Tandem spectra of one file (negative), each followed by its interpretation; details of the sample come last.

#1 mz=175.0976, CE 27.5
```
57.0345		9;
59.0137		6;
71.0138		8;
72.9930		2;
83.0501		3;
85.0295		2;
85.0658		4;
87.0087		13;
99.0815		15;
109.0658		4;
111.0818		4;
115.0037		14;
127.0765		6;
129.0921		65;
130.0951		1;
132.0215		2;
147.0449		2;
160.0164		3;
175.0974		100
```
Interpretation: Composition C8H15O4-; not identified further.
Assigned peaks: m/z 175.0974 C8H15O4- precursor; m/z 129.0921 C7H13O2- (CH2O2 lost); m/z 127.0765 C7H11O2- (CH4O2 lost); m/z 111.0818 C7H11O- (CH2O2 + H2O lost); m/z 109.0658 C7H9O- (CH6O3 lost); m/z 99.0815 C6H11O- (C2H4O3 lost); m/z 87.0087 C3H3O3- (C5H12O lost); m/z 85.0658 C5H9O- (C3H6O3 lost); m/z 83.0501 C5H7O- (C3H8O3 lost); m/z 71.0138 C3H3O2-; m/z 59.0137 C2H3O2-; m/z 57.0345 C3H5O-

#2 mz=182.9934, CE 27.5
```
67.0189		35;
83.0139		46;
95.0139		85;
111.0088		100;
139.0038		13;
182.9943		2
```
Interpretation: Ion C7H3O6-, likely [M-H]- of C7H4O6; structure open.
Assigned peaks: m/z 182.9943 C7H3O6- precursor; m/z 111.0088 C5H3O3- (C2O3 lost); m/z 95.0139 C5H3O2- (C2O4 lost); m/z 83.0139 C4H3O2- (C3O4 lost); m/z 67.0189 C4H3O-
Structure candidates for C7H4O6 [M-H]-, most likely first: 3-(2,5-dioxofuran-3-yl)-2-oxopropanoic acid, O=C1C=C(CC(=O)C(=O)O)C(=O)O1 12%; 2,7-dioxaspiro[4.4]nonane-1,3,6,8-tetrone, O=C1CC2(CC(=O)OC2=O)C(=O)O1 7%; 7,7a-dihydro-3aH-furo[3,4-c]pyran-1,3,4,6-tetrone, O=C1CC2C(=O)OC(=O)C2C(=O)O1 3%; none of these 78%

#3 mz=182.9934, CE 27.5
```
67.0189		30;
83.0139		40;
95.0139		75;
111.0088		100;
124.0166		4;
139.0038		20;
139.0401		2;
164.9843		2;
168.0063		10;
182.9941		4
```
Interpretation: Ion C7H3O6-, likely [M-H]- of C7H4O6; structure open.
Assigned peaks: m/z 182.9941 C7H3O6- precursor; m/z 111.0088 C5H3O3- (C2O3 lost); m/z 95.0139 C5H3O2- (C2O4 lost); m/z 83.0139 C4H3O2- (C3O4 lost); m/z 67.0189 C4H3O-
Structure candidates for C7H4O6 [M-H]-, most likely first: 3-(2,5-dioxofuran-3-yl)-2-oxopropanoic acid, O=C1C=C(CC(=O)C(=O)O)C(=O)O1 12%; 2,7-dioxaspiro[4.4]nonane-1,3,6,8-tetrone, O=C1CC2(CC(=O)OC2=O)C(=O)O1 7%; 7,7a-dihydro-3aH-furo[3,4-c]pyran-1,3,4,6-tetrone, O=C1CC2C(=O)OC(=O)C2C(=O)O1 3%; none of these 78%

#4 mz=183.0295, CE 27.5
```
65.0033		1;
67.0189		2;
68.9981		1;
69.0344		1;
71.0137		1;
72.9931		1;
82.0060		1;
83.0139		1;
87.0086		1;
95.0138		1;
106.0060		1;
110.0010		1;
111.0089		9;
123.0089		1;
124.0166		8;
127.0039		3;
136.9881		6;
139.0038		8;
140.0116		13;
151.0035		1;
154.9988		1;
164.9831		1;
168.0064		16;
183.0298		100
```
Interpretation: Methylgallate, C8H8O5, [M-H]-, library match (level 2). SMILES COC(=O)c1cc(O)c(O)c(O)c1. Class: Benzene and substituted derivatives.
Assigned peaks: m/z 183.0298 C8H7O5- precursor; m/z 168.0064 C7H4O5-•; m/z 140.0116 C6H4O4-•; m/z 127.0039 C5H3O4- (C3H4O lost); m/z 124.0166 C6H4O3-•; m/z 111.0089 C5H3O3- (C3H4O2 lost)

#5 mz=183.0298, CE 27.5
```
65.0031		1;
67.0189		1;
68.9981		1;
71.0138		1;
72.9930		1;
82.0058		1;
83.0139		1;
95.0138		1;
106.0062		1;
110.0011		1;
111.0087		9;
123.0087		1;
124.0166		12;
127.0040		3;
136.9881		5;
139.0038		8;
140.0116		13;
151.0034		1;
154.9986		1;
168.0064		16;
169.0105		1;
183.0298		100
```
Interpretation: C8H8O5, seen as [M-H]-. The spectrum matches Methylgallate, c1(O)cc(C(=O)OC)cc(O)c1O (MSI level 2). No standard was run, so an isomer is possible. Compound class: Benzenoids / Benzene and substituted derivatives.
Assigned peaks: m/z 183.0298 C8H7O5- precursor; m/z 168.0064 C7H4O5-•; m/z 140.0116 C6H4O4-•; m/z 127.0040 C5H3O4- (C3H4O lost); m/z 124.0166 C6H4O3-•; m/z 111.0087 C5H3O3- (C3H4O2 lost)

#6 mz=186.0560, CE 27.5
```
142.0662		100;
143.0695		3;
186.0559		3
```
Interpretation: Ion C11H8NO2-, likely [M-H]- of C11H9NO2; structure open. Class: Indoles and derivatives.
Assigned peaks: m/z 186.0559 C11H8NO2- precursor; m/z 142.0662 C10H8N- (CO2 lost)
Structure candidates for C11H9NO2 [M-H]-, most likely first: Indoleacrylic acid, O=C(O)C=Cc1c[nH]c2ccccc12 41%; 1-methyl-1,4-dihydrofuro[3,4-b]indol-3-one, CC1OC(=O)c2[nH]c3ccccc3c21 4%; none of these 55%

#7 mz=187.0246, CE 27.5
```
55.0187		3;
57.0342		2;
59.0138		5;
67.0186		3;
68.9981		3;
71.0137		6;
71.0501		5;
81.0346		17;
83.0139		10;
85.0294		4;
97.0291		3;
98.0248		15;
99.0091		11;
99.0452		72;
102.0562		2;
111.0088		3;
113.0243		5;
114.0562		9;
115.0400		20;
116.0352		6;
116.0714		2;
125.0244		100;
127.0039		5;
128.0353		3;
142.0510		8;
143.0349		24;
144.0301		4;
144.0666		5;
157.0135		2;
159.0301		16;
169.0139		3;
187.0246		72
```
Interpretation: Ion C7H7O6-, likely [M-H]- of C7H8O6; structure open.
Assigned peaks: m/z 187.0246 C7H7O6- precursor; m/z 159.0301 C6H7O5- (CO lost); m/z 143.0349 C6H7O4- (CO2 lost); m/z 127.0039 C5H3O4- (C2H4O2 lost); m/z 125.0244 C6H5O3- (CH2O3 lost); m/z 115.0400 C5H7O3- (C2O3 lost); m/z 113.0243 C5H5O3- (C2H2O3 lost); m/z 99.0452 C5H7O2- (C2O4 lost); m/z 99.0091 C4H3O3- (C3H4O3 lost); m/z 83.0139 C4H3O2-; m/z 81.0346 C5H5O-; m/z 71.0501 C4H7O-; m/z 71.0137 C3H3O2-; m/z 59.0138 C2H3O2-

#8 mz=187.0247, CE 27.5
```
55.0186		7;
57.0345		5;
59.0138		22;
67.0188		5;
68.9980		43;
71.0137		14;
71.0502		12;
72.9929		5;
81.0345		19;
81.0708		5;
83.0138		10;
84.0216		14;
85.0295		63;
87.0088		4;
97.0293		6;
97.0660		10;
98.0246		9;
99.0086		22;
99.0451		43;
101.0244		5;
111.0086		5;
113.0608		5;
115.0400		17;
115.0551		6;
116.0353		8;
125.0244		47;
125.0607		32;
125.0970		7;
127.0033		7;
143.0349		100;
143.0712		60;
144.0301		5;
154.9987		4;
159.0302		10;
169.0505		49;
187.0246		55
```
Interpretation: Ion C7H7O6-, likely [M-H]- of C7H8O6; structure open.
Assigned peaks: m/z 187.0246 C7H7O6- precursor; m/z 159.0302 C6H7O5- (CO lost); m/z 143.0349 C6H7O4- (CO2 lost); m/z 127.0033 C5H3O4- (C2H4O2 lost); m/z 125.0244 C6H5O3- (CH2O3 lost); m/z 115.0400 C5H7O3- (C2O3 lost); m/z 111.0086 C5H3O3- (C2H4O3 lost); m/z 101.0244 C4H5O3- (C3H2O3 lost); m/z 99.0451 C5H7O2- (C2O4 lost); m/z 99.0086 C4H3O3- (C3H4O3 lost); m/z 97.0293 C5H5O2- (C2H2O4 lost); m/z 87.0088 C3H3O3-; m/z 85.0295 C4H5O2-; m/z 83.0138 C4H3O2-; m/z 81.0345 C5H5O-; m/z 72.9929 C2HO3-; m/z 71.0502 C4H7O-; m/z 71.0137 C3H3O2-; m/z 68.9980 C3HO2-; m/z 67.0188 C4H3O-; m/z 59.0138 C2H3O2-; m/z 57.0345 C3H5O-; m/z 55.0186 C3H3O-

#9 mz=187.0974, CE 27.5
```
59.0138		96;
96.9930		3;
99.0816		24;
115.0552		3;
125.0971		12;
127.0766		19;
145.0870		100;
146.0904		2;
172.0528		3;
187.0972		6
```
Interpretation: Composition C9H15O4-; not identified further.
Assigned peaks: m/z 187.0972 C9H15O4- precursor; m/z 145.0870 C7H13O3- (C2H2O lost); m/z 127.0766 C7H11O2- (C2H4O2 lost); m/z 125.0971 C8H13O- (CH2O3 lost); m/z 99.0816 C6H11O- (C3H4O3 lost); m/z 59.0138 C2H3O2-

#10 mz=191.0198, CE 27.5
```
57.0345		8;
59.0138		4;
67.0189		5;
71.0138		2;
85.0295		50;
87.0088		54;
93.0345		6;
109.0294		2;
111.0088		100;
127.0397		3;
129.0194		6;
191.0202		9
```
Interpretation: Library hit: Citric acid; C6H8O7; [M-H]-; O=C(O)CC(O)(CC(=O)O)C(=O)O. Class: Carboxylic acids and derivatives.
Assigned peaks: m/z 191.0202 C6H7O7- precursor; m/z 129.0194 C5H5O4- (CH2O3 lost); m/z 111.0088 C5H3O3- (CH4O4 lost); m/z 87.0088 C3H3O3-; m/z 85.0295 C4H5O2-; m/z 67.0189 C4H3O-; m/z 59.0138 C2H3O2- acetate or sugar cross-ring ion; m/z 57.0345 C3H5O-

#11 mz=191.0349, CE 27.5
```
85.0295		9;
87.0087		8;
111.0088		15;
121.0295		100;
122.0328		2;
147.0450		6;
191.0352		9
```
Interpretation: Ion C10H7O4-, likely [M-H]- of C10H8O4; structure open.
Assigned peaks: m/z 191.0352 C10H7O4- precursor; m/z 147.0450 C9H7O2- (CO2 lost); m/z 121.0295 C7H5O2- (C3H2O2 lost); m/z 111.0088 C5H3O3- (C5H4O lost); m/z 87.0087 C3H3O3-

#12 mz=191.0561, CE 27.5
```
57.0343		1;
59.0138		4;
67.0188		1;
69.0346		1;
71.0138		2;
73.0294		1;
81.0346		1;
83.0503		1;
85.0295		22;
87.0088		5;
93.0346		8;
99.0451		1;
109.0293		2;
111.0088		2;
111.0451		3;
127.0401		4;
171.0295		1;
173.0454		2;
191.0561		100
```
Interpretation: Putatively Quinic acid (C7H12O6, [M-H]-): O=C(O)C1(O)CC(O)C(O)C(O)C1 Isomers are not excluded. Class: Organic oxygen compounds > Organooxygen compounds.
Assigned peaks: m/z 191.0561 C7H11O6- precursor; m/z 173.0454 C7H9O5- (H2O lost); m/z 127.0401 C6H7O3- (CH2O2 + H2O lost); m/z 111.0451 C6H7O2- (CH4O4 lost); m/z 109.0293 C6H5O2- (CH6O4 lost); m/z 99.0451 C5H7O2- (C2H4O4 lost); m/z 93.0346 C6H5O- (CH6O5 lost); m/z 87.0088 C3H3O3-; m/z 85.0295 C4H5O2-; m/z 83.0503 C5H7O-; m/z 81.0346 C5H5O-; m/z 73.0294 C3H5O2-; m/z 71.0138 C3H3O2-; m/z 69.0346 C4H5O-; m/z 67.0188 C4H3O-; m/z 59.0138 C2H3O2- acetate or sugar cross-ring ion

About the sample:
Species named by the depositors: Rosa multiflora
Instrument: Q Exactive
Data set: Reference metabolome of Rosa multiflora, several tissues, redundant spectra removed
